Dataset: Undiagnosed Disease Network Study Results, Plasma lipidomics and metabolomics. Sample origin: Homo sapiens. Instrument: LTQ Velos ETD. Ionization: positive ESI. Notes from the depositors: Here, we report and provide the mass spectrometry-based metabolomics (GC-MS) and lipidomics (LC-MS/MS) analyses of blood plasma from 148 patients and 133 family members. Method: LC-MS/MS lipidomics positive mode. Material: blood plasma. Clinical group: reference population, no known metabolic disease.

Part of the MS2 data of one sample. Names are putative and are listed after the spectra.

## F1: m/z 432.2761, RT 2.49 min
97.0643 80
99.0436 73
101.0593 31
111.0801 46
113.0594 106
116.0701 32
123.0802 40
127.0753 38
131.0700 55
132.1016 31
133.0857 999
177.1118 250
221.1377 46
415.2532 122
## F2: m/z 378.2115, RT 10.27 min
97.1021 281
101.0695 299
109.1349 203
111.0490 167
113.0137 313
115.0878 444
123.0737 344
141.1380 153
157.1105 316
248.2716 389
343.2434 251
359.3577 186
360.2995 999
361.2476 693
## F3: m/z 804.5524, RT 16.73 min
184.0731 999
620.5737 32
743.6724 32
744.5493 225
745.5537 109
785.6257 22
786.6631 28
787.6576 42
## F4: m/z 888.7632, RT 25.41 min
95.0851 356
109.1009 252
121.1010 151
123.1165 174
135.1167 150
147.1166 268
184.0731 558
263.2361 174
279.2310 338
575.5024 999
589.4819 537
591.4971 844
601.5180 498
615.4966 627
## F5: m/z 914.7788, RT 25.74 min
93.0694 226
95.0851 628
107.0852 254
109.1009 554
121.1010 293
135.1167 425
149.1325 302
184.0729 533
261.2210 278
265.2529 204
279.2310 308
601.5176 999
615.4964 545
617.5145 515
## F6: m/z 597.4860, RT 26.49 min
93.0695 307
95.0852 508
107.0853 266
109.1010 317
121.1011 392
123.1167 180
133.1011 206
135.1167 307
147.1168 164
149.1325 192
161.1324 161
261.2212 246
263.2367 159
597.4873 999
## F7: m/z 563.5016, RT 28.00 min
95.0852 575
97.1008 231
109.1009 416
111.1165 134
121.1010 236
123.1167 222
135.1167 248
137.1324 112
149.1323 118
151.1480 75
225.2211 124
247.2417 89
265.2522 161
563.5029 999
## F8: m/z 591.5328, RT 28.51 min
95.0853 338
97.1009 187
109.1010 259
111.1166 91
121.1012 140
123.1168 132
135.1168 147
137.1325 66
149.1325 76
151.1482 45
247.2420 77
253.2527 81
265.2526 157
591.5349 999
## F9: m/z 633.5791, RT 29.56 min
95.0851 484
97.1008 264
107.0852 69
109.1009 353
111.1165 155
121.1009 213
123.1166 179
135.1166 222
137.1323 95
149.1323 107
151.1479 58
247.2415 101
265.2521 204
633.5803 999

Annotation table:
F1 (432.2761): Level 4: C22H42NO5S+.
Annotated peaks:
- m/z 97.0643 C6H9O+
- m/z 99.0436 C5H7O2+
- m/z 111.0801 C7H11O+
- m/z 113.0594 C6H9O2+
- m/z 131.0700 C6H11O3+
F2 (378.2115): No confident match or formula.
F3 (804.5524): Lipid: PC 38:7 (C46H78NO8P, [M+H]+).
Annotated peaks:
- m/z 184.0731 C5H15NO4P+
F4 (888.7632): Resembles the [M+NH4]+ spectrum of TG 50:3 (m/z 846.7545); the precursor differs by +C2H2O. Formula C55H98O7, [M+NH4]+. The link is tentative.
Annotated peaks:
- m/z 95.0851 C7H11+
- m/z 109.1009 C8H13+
- m/z 121.1010 C9H13+
- m/z 123.1165 C9H15+
- m/z 135.1167 C10H15+
- m/z 147.1166 C11H15+
- m/z 263.2361 C18H31O+
- m/z 279.2310 C18H31O2+
- m/z 575.5024 C37H67O4+
- m/z 589.4819 C37H65O5+
- m/z 591.4971 C37H67O5+
- m/z 601.5180 C39H69O4+
- m/z 615.4966 C39H67O5+
F5 (914.7788): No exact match. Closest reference: TG 54:5 ([M+NH4]+ 898.7858), shifted by +15.9949 (+O). Formula C57H100O7, [M+NH4]+. Most simply an extra oxygen (hydroxylated or oxidized form), position undetermined. The formula is firmer than the structure.
Annotated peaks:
- m/z 93.0694 C7H9+
- m/z 95.0851 C7H11+
- m/z 107.0852 C8H11+
- m/z 109.1009 C8H13+
- m/z 121.1010 C9H13+
- m/z 135.1167 C10H15+
- m/z 149.1325 C11H17+
- m/z 261.2210 C18H29O+
- m/z 265.2529 C18H33O+
- m/z 279.2310 C18H31O2+
- m/z 601.5176 C39H69O4+
- m/z 615.4964 C39H67O5+
- m/z 617.5145 C39H69O5+
F6 (597.4860): Ion formula C39H65O4+; adduct and structure open. Likely class: Glycerolipids.
Annotated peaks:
- m/z 93.0695 C7H9+
- m/z 95.0852 C7H11+
- m/z 107.0853 C8H11+
- m/z 109.1010 C8H13+
- m/z 121.1011 C9H13+
- m/z 123.1167 C9H15+
- m/z 133.1011 C10H13+
- m/z 135.1167 C10H15+
- m/z 147.1168 C11H15+
- m/z 149.1325 C11H17+
- m/z 161.1324 C12H17+
- m/z 261.2212 C18H29O+
- m/z 263.2367 C18H31O+
- m/z 597.4873 C39H65O4+ (precursor)
F7 (563.5016): Ion formula C36H67O4+; adduct and structure open. Likely class: Glycerolipids. (p = 0.99).
Annotated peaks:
- m/z 95.0852 C7H11+
- m/z 97.1008 C7H13+
- m/z 109.1009 C8H13+
- m/z 111.1165 C8H15+
- m/z 121.1010 C9H13+
- m/z 123.1167 C9H15+
- m/z 135.1167 C10H15+
- m/z 137.1324 C10H17+
- m/z 149.1323 C11H17+
- m/z 151.1480 C11H19+
- m/z 225.2211 C15H29O+
- m/z 247.2417 C18H31+
- m/z 265.2522 C18H33O+
- m/z 563.5029 C36H67O4+ (precursor)
F8 (591.5328): Ion formula C38H71O4+; adduct and structure open. Likely class: Glycerolipids.
Annotated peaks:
- m/z 95.0853 C7H11+
- m/z 97.1009 C7H13+
- m/z 109.1010 C8H13+
- m/z 111.1166 C8H15+
- m/z 121.1012 C9H13+
- m/z 123.1168 C9H15+
- m/z 135.1168 C10H15+
- m/z 137.1325 C10H17+
- m/z 149.1325 C11H17+
- m/z 151.1482 C11H19+
- m/z 247.2420 C18H31+
- m/z 253.2527 C17H33O+
- m/z 265.2526 C18H33O+
- m/z 591.5349 C38H71O4+ (precursor)
F9 (633.5791): Ion formula probably C41H77O4+. (p = 0.81).
Annotated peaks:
- m/z 95.0851 C7H11+
- m/z 97.1008 C7H13+
- m/z 107.0852 C8H11+
- m/z 109.1009 C8H13+
- m/z 111.1165 C8H15+
- m/z 121.1009 C9H13+
- m/z 123.1166 C9H15+
- m/z 135.1166 C10H15+
- m/z 137.1323 C10H17+
- m/z 149.1323 C11H17+
- m/z 151.1479 C11H19+
- m/z 247.2415 C18H31+
- m/z 265.2521 C18H33O+
- m/z 633.5803 C41H77O4+ (precursor)
